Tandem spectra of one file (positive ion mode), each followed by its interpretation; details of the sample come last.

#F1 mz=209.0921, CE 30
59.049 9 C3H7O+
70.065 12 C4H8N+
72.045 8 C3H6NO+
87.044 100 C4H7O2+
89.060 8 C4H9O2+
110.072 8
121.065 11 C8H9O+
123.092 81 C7H11N2+
132.048 22
149.060 8 C9H9O2+
152.071 22 C8H10NO2+
163.095 14
164.071 20 C9H10NO2+
164.119 8
177.055 18
181.098 13 C9H13N2O2+
191.082 29 C10H11N2O2+
209.093 48 precursor
Interpretation: Ion C10H13N2O3+, likely [M+H]+ of C10H12N2O3; structure open.

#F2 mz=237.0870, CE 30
72.081 14
87.044 20
94.065 40 C6H8N+
132.081 20
136.076 100 C8H10NO+
138.053 19
140.069 11
146.061 52 C9H8NO+
150.055 27 C8H8NO2+
164.071 22 C9H10NO2+
174.056 65 C10H8NO2+
178.087 17
191.119 22
192.066 98 C10H10NO3+
202.051 34 C11H8NO3+
219.077 28
220.061 20 C11H10NO4+
237.087 82 precursor
Interpretation: [M+H]+ of C11H12N2O4. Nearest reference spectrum Formylkynurenine, NC(CC(=O)c1ccccc1NC=O)C(=O)O; the fit is partial, so an isomer is as likely.

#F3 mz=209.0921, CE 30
59.049 14
70.065 31
74.024 9 C2H4NO2+
84.045 8
84.081 11
94.065 84 C6H8N+
120.045 14 C7H6NO+
121.029 15
136.076 48 C8H10NO+
137.046 12
137.108 8
146.061 42 C9H8NO+
150.056 24 C8H8NO2+
163.087 13 C9H11N2O+
174.056 18 C10H8NO2+
181.098 50
192.066 61 C10H10NO3+
209.093 100 precursor
Interpretation: Tentative: Kynurenine (C10H12N2O3, [M+H]+), Nc1ccccc1C(=O)CC(N)C(=O)O, or a close isomer.

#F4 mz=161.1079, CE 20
44.050 12 C2H6N+
72.045 3
90.055 3
101.060 5
105.070 10 C8H9+
113.071 8
115.132 6
116.071 15
118.066 8 C8H8N+
119.086 10 C9H11+
123.080 5
133.065 7
133.102 10
134.097 5 C9H12N+
143.127 4
144.045 5
144.081 88 C10H10N+
161.108 100 precursor
Interpretation: The ion is C10H13N2+.
Chance of each structure for C10H12N2 [M+H]+: Tryptamine, NCCc1c[nH]c2ccccc12, p=0.09 | Anatabine, C1=CCC(c2cccnc2)NC1, p=0.05 | not listed, p=0.86

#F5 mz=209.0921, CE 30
70.065 35
74.024 12 C2H4NO2+
84.081 9
89.060 10
94.065 94 C6H8N+
120.045 15 C7H6NO+
121.029 21
136.076 41 C8H10NO+
137.046 18
137.108 10
146.061 44 C9H8NO+
150.056 26 C8H8NO2+
163.087 22 C9H11N2O+
174.056 27 C10H8NO2+
181.098 51
191.082 9
192.066 63 C10H10NO3+
209.093 100 precursor
Interpretation: Formula C10H12N2O3, ion [M+H]+. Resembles Kynurenine (Nc1ccccc1C(=O)CC(N)C(=O)O) but not peak for peak; possibly an isomer.

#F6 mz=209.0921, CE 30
59.049 11 C3H7O+
70.065 17 C4H8N+
72.045 9 C3H6NO+
87.044 100 C4H7O2+
110.072 12
121.065 11 C8H9O+
123.092 92 C7H11N2+
149.060 13 C9H9O2+
152.071 32 C8H10NO2+
163.095 14
164.071 31 C9H10NO2+
164.119 10
177.055 34
180.066 10 C9H10NO3+
181.098 15 C9H13N2O2+
191.082 33 C10H11N2O2+
192.066 12 C10H10NO3+
209.093 68 precursor
Interpretation: Ion C10H13N2O3+, likely [M+H]+ of C10H12N2O3; structure open.

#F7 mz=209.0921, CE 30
70.065 34
74.024 12 C2H4NO2+
84.081 13
89.060 10
94.065 77 C6H8N+
120.045 17 C7H6NO+
121.029 10
136.076 43 C8H10NO+
137.047 12
146.061 37 C9H8NO+
150.056 25 C8H8NO2+
163.087 19 C9H11N2O+
164.071 11 C9H10NO2+
174.056 27 C10H8NO2+
181.098 53
191.082 10
192.066 70 C10H10NO3+
209.093 100 precursor
Interpretation: Tentative: Kynurenine (C10H12N2O3, [M+H]+), Nc1ccccc1C(=O)CC(N)C(=O)O, or a close isomer.

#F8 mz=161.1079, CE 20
43.018 2
44.050 6 C2H6N+
101.060 2
104.107 2
105.070 11 C8H9+
113.071 4
115.132 4
116.071 4
116.975 3
119.086 3 C9H11+
132.970 2
133.065 7
133.102 12
134.097 62 C9H12N+
144.066 3
144.081 11 C10H10N+
146.073 2
161.108 100 precursor
Interpretation: The ion is C10H13N2+.

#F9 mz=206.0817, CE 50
58.065 28 C3H8N+
67.055 23 C5H7+
76.076 60
102.055 22 C4H8NO2+
118.066 25 C8H8N+
120.081 46 C8H10N+
123.068 33 C7H9NO+•
132.081 43 C9H10N+
136.076 23 C8H10NO+
146.060 34 C9H8NO+
147.064 55
160.076 49 C10H10NO+
162.092 100 C10H12NO+
163.022 54
164.030 38
178.087 25 C10H12NO2+
189.075 23
206.082 33 precursor
Interpretation: The ion is C11H12NO3+.

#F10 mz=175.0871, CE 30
69.070 14
81.070 6 C6H9+
87.044 57
91.054 9 C7H7+
104.107 6
105.070 7 C8H9+
107.061 12 C6H7N2+
119.061 8 C7H7N2+
119.086 20 C9H11+
130.065 24 C9H8N+
132.045 24 C8H6NO+
133.076 7 C8H9N2+
133.102 17
147.081 9
147.117 8
157.076 21 C10H9N2+
158.061 57 C10H8NO+
175.087 100 precursor
Interpretation: The ion is C10H11N2O+.

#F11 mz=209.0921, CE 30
59.049 14
70.065 37
74.024 16 C2H4NO2+
84.081 12
89.060 10
94.065 89 C6H8N+
120.045 21 C7H6NO+
121.029 14
136.076 48 C8H10NO+
137.046 14
146.061 48 C9H8NO+
150.056 30 C8H8NO2+
163.087 16 C9H11N2O+
164.071 10 C9H10NO2+
174.055 27 C10H8NO2+
181.098 59
192.066 63 C10H10NO3+
209.093 100 precursor
Interpretation: Formula C10H12N2O3, ion [M+H]+. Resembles Kynurenine (Nc1ccccc1C(=O)CC(N)C(=O)O) but not peak for peak; possibly an isomer.

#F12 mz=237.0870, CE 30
72.081 12
87.044 16
94.065 35 C6H8N+
132.081 13
136.076 100 C8H10NO+
138.053 16
146.061 46 C9H8NO+
150.055 27 C8H8NO2+
164.071 21 C9H10NO2+
166.059 11
174.056 63 C10H8NO2+
178.087 17
191.118 21
192.066 97 C10H10NO3+
202.051 36 C11H8NO3+
219.077 30
220.061 19 C11H10NO4+
237.087 81 precursor
Interpretation: Level 3: C11H12N2O4 | [M+H]+ | Formylkynurenine or isomer | NC(CC(=O)c1ccccc1NC=O)C(=O)O.

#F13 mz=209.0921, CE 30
59.049 13 C3H7O+
70.065 31 C4H8N+
72.045 10 C3H6NO+
74.024 11 C2H4NO2+
84.081 15 C5H10N+
94.065 71 C6H8N+
120.045 11 C7H6NO+
121.029 9 C7H5O2+
136.076 36 C8H10NO+
137.046 11
146.061 35 C9H8NO+
150.056 21 C8H8NO2+
163.087 15 C9H11N2O+
164.119 9
174.055 24 C10H8NO2+
181.098 56 C9H13N2O2+
192.066 47 C10H10NO3+
209.093 100 precursor
Interpretation: Best structure, with high confidence: Kynurenine, Nc1ccccc1C(=O)CC(N)C(=O)O (C10H12N2O3, [M+H]+).
Chance of each structure for C10H12N2O3 [M+H]+: Kynurenine, Nc1ccccc1C(=O)CC(N)C(=O)O, p=0.93 | not listed, p=0.07

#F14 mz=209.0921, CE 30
59.049 14 C3H7O+
70.065 23 C4H8N+
72.045 14 C3H6NO+
84.081 15 C5H10N+
89.060 13 C4H9O2+
121.065 16 C8H9O+
149.060 15 C9H9O2+
152.071 48 C8H10NO2+
163.095 27
164.071 33 C9H10NO2+
164.119 13
177.055 36
181.098 29 C9H13N2O2+
191.071 12
191.082 16 C10H11N2O2+
191.118 13
192.066 16 C10H10NO3+
209.093 100 precursor
Interpretation: Ion C10H13N2O3+, likely [M+H]+ of C10H12N2O3; structure open.

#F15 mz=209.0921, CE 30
59.049 19 C3H7O+
70.065 21 C4H8N+
72.045 16 C3H6NO+
84.081 19 C5H10N+
110.071 15
121.065 15 C8H9O+
149.060 21 C9H9O2+
152.071 36 C8H10NO2+
163.076 16
163.095 30
164.071 45 C9H10NO2+
164.119 14
177.055 35
181.098 35 C9H13N2O2+
191.071 14
191.082 16 C10H11N2O2+
192.066 17 C10H10NO3+
209.093 100 precursor
Interpretation: Ion C10H13N2O3+, likely [M+H]+ of C10H12N2O3; structure open.

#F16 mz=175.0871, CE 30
59.049 10 C3H7O+
69.070 20
72.081 7
87.044 66
105.070 11 C8H9+
105.111 9
107.061 22 C6H7N2+
119.086 17 C9H11+
129.070 9
130.066 33 C9H8N+
132.045 24 C8H6NO+
133.102 21
147.081 10
147.117 13
148.112 8
157.077 28 C10H9N2+
158.061 74 C10H8NO+
175.087 100 precursor
Interpretation: The ion is C10H11N2O+.

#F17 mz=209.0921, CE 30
59.049 12
70.065 35
72.045 9
84.081 15
94.065 81 C6H8N+
120.045 15 C7H6NO+
121.029 11
121.065 9
136.076 44 C8H10NO+
137.046 11
146.061 47 C9H8NO+
150.056 24 C8H8NO2+
163.087 20 C9H11N2O+
174.056 28 C10H8NO2+
181.098 57
191.082 10
192.066 63 C10H10NO3+
209.093 100 precursor
Interpretation: Tentative: Kynurenine (C10H12N2O3, [M+H]+), Nc1ccccc1C(=O)CC(N)C(=O)O, or a close isomer.

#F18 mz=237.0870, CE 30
87.044 22
94.065 35 C6H8N+
132.081 22
136.076 100 C8H10NO+
138.053 18
140.069 15
146.061 53 C9H8NO+
150.055 26 C8H8NO2+
164.071 15 C9H10NO2+
174.056 61 C10H8NO2+
178.087 19
191.119 29
192.066 100 C10H10NO3+
202.051 34 C11H8NO3+
219.077 26
219.113 20
220.061 18 C11H10NO4+
237.087 78 precursor
Interpretation: [M+H]+ of C11H12N2O4. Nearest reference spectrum Formylkynurenine, NC(CC(=O)c1ccccc1NC=O)C(=O)O; the fit is partial, so an isomer is as likely.

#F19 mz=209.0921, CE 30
59.049 12 C3H7O+
70.065 14 C4H8N+
72.045 7 C3H6NO+
84.081 8 C5H10N+
87.044 100 C4H7O2+
110.072 10
121.065 9 C8H9O+
123.092 96 C7H11N2+
132.048 56
149.060 8 C9H9O2+
152.071 24 C8H10NO2+
163.095 9
164.071 18 C9H10NO2+
164.119 8
177.055 19
181.098 11 C9H13N2O2+
191.082 30 C10H11N2O2+
209.093 52 precursor
Interpretation: The ion is C10H13N2O3+.

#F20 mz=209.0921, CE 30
59.049 12
70.065 35
74.024 11 C2H4NO2+
89.060 11
94.065 100 C6H8N+
120.045 15 C7H6NO+
121.029 19
136.076 46 C8H10NO+
137.046 19
146.061 46 C9H8NO+
150.056 25 C8H8NO2+
163.087 20 C9H11N2O+
164.071 12 C9H10NO2+
174.055 27 C10H8NO2+
181.098 56
191.082 10
192.066 72 C10H10NO3+
209.093 96 precursor
Interpretation: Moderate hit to Kynurenine, Nc1ccccc1C(=O)CC(N)C(=O)O; C10H12N2O3 as [M+H]+. The formula is firmer than the structure.

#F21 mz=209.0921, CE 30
59.049 19 C3H7O+
70.065 20 C4H8N+
84.081 19 C5H10N+
89.060 14 C4H9O2+
94.065 26 C6H8N+
103.076 14
110.072 16
121.065 17 C8H9O+
136.076 14 C8H10NO+
152.071 14 C8H10NO2+
163.095 16
164.071 14 C9H10NO2+
177.055 21
181.098 32 C9H13N2O2+
191.082 17 C10H11N2O2+
191.119 13
192.066 16 C10H10NO3+
209.093 100 precursor
Interpretation: The ion is C10H13N2O3+.

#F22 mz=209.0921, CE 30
59.049 17 C3H7O+
70.065 26 C4H8N+
84.081 21 C5H10N+
89.060 12 C4H9O2+
94.065 20 C6H8N+
110.072 17
121.065 17 C8H9O+
136.076 13 C8H10NO+
149.060 15 C9H9O2+
152.071 15 C8H10NO2+
163.095 23
164.071 16 C9H10NO2+
164.119 15
177.055 21
181.098 35 C9H13N2O2+
191.082 19 C10H11N2O2+
192.066 20 C10H10NO3+
209.093 100 precursor
Interpretation: The ion is C10H13N2O3+.

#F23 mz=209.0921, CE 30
59.049 10
70.065 28
84.081 11
89.060 10
94.065 85 C6H8N+
103.076 11
120.045 16 C7H6NO+
121.029 18
136.076 51 C8H10NO+
137.046 18
146.061 44 C9H8NO+
150.055 24 C8H8NO2+
163.087 16 C9H11N2O+
174.056 18 C10H8NO2+
177.055 10
181.098 46
192.066 66 C10H10NO3+
209.093 100 precursor
Interpretation: Formula C10H12N2O3, ion [M+H]+. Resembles Kynurenine (Nc1ccccc1C(=O)CC(N)C(=O)O) but not peak for peak; possibly an isomer.

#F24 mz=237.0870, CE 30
72.081 15
87.044 21
94.065 43 C6H8N+
136.076 99 C8H10NO+
138.053 19
140.069 15
146.061 49 C9H8NO+
150.055 27 C8H8NO2+
164.071 23 C9H10NO2+
166.059 21
174.056 63 C10H8NO2+
189.067 16
191.118 21
192.066 95 C10H10NO3+
202.051 37 C11H8NO3+
219.077 42
220.061 24 C11H10NO4+
237.087 100 precursor
Interpretation: Level 3: C11H12N2O4 | [M+H]+ | Formylkynurenine or isomer | NC(CC(=O)c1ccccc1NC=O)C(=O)O.

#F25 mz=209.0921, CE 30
59.049 14 C3H7O+
70.065 23 C4H8N+
87.044 100 C4H7O2+
110.072 19
121.065 20 C8H9O+
123.092 96 C7H11N2+
149.060 25 C9H9O2+
152.071 53 C8H10NO2+
163.095 23
164.071 43 C9H10NO2+
164.119 14
177.055 55
180.066 12 C9H10NO3+
181.098 23 C9H13N2O2+
191.071 12
191.082 33 C10H11N2O2+
192.066 15 C10H10NO3+
209.093 88 precursor
Interpretation: Ion C10H13N2O3+, likely [M+H]+ of C10H12N2O3; structure open.

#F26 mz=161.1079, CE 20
44.050 7 C2H6N+
98.060 2
101.060 3
105.070 7 C8H9+
113.071 7
115.095 2
115.131 3
116.071 4
116.975 2
117.070 3 C9H9+
118.066 3 C8H8N+
119.086 4 C9H11+
133.065 6
133.102 5
134.097 57 C9H12N+
143.127 2
144.081 56 C10H10N+
161.108 100 precursor
Interpretation: Ion C10H13N2+, likely [M+H]+ of C10H12N2; structure open.

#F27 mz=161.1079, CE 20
44.050 5 C2H6N+
69.034 2
72.081 2
101.060 2
105.070 10 C8H9+
113.071 4
115.132 2
116.071 3
116.975 3
117.070 2
119.086 3 C9H11+
133.065 6
133.102 11
134.097 61 C9H12N+
143.126 2
144.066 2
144.081 12 C10H10N+
161.108 100 precursor
Interpretation: The ion is C10H13N2+.

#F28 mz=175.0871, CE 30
69.070 10
72.045 8 C3H6NO+
72.081 8
87.044 69
105.070 10 C8H9+
107.061 15 C6H7N2+
116.071 8
119.061 14 C7H7N2+
119.086 20 C9H11+
130.066 30 C9H8N+
132.045 25 C8H6NO+
133.076 13 C8H9N2+
133.102 17
147.081 12
147.117 9
157.077 22 C10H9N2+
158.061 70 C10H8NO+
175.087 100 precursor
Interpretation: The ion is C10H11N2O+.

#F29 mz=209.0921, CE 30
59.049 10
70.065 30
74.024 11 C2H4NO2+
84.081 10
89.060 10
94.065 78 C6H8N+
110.071 9
120.045 12 C7H6NO+
121.029 10
136.076 38 C8H10NO+
146.061 36 C9H8NO+
150.056 19 C8H8NO2+
163.087 15 C9H11N2O+
164.071 10 C9H10NO2+
174.056 21 C10H8NO2+
181.098 59
192.066 51 C10H10NO3+
209.093 100 precursor
Interpretation: Formula C10H12N2O3, ion [M+H]+. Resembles Kynurenine (Nc1ccccc1C(=O)CC(N)C(=O)O) but not peak for peak; possibly an isomer.

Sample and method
Mass spectrometer: Thermo Orbitrap Exploris 480
This injection: material: feces; extract: 50% methanol, C18 solid phase extraction; clinical group: ME/CFS patient; sample source: Fecal sample; chromatography: Reversed phase; CORTECS UPLC T3 (50 x 2.1mm, 1.6um); condition: MECFS
Title: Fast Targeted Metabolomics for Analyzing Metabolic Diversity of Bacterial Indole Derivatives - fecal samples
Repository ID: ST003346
